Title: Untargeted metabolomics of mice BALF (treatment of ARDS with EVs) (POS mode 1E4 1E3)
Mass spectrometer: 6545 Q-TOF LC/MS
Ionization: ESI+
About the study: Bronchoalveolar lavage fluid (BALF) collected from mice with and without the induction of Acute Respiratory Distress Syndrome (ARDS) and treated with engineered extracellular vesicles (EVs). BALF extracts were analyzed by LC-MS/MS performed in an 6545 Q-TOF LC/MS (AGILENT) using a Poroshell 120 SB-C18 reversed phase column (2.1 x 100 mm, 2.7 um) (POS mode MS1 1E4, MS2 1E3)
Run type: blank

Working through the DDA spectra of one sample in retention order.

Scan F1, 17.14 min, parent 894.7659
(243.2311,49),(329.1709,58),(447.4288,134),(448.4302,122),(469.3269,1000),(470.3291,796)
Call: Not annotated.

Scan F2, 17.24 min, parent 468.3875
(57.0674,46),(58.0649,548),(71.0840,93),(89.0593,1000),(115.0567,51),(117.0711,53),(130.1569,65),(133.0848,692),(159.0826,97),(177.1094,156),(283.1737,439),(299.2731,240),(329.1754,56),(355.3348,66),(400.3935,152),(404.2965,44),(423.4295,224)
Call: Ion formula C24H54NO7+; adduct and structure open. Class: Organooxygen compounds.
Peak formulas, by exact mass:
71.0840 C5H11+
117.0711 C9H9+
283.1737 C12H27O7+

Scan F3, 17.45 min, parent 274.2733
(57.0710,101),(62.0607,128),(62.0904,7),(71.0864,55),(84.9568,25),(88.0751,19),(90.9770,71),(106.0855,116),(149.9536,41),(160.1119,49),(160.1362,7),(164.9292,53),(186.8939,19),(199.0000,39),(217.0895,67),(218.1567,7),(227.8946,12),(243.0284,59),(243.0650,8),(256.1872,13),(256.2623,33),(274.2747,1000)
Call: Ion formula C16H36NO2+; adduct and structure open.
Structure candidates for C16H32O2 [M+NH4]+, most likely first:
Palmitic acid, CCCCCCCCCCCCCCCC(=O)O: 0.20
Methyl pentadecanoate, CCCCCCCCCCCCCCC(=O)OC: 0.05
other: 0.75
Peak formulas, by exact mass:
57.0710 C4H9+
62.0607 C2H8NO+
71.0864 C5H11+
88.0751 C4H10NO+
106.0855 C4H12NO2+
256.2623 C16H34NO+ (H2O lost)
274.2747 C16H36NO2+ precursor

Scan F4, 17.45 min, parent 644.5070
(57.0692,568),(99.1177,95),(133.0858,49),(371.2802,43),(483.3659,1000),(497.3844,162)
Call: C36H70NO8+; most likely C36H66O8 as [M+NH4]+. No structure assigned.
Structure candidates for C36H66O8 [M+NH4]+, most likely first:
2,3,4-tris(2-ethylhexanoyloxy)butyl 2-ethylhexanoate, CCCCC(CC)C(=O)OCC(OC(=O)C(CC)CCCC)C(COC(=O)C(CC)CCCC)OC(=O)C(CC)CCCC: 0.19
CCCCC(CC)C(=O)OCC(COC(=O)C(CC)CCC)(COC(=O)C(CC)CCCC)COC(=O)C(CC)CCCC (in silico): 0.16
other: 0.65
Peak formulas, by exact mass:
57.0692 C4H9+
99.1177 C7H15+
371.2802 C21H39O5+
483.3659 C28H51O6+
497.3844 C29H53O6+

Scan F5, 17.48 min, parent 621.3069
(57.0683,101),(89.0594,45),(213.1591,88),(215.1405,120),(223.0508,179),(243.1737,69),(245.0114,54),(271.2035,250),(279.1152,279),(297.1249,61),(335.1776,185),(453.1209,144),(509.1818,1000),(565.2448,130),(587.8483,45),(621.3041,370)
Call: C33H51O7P2+; most likely C33H50O7P2 as [M+H]+. No structure assigned. Class: Benzene and substituted derivatives.
Structure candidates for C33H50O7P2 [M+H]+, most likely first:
CC(C)(C)c1ccc(OP2OCC3(CO2)COP(=O)(Oc2ccc(C(C)(C)C)cc2C(C)(C)C)OC3)c(C(C)(C)C)c1: 0.30
CC(C)(C)c1ccc(OP2(=O)OCC3(CO2)COP(=O)(c2ccc(C(C)(C)C)cc2C(C)(C)C)OC3)c(C(C)(C)C)c1 (in silico): 0.04
other: 0.66
Peak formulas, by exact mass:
57.0683 C4H9+
243.1737 C17H23O+
245.0114 C9H11O4P2+
271.2035 C19H27O+
453.1209 C21H27O7P2+
509.1818 C25H35O7P2+
565.2448 C29H43O7P2+ (C4H8 lost)
621.3041 C33H51O7P2+ precursor
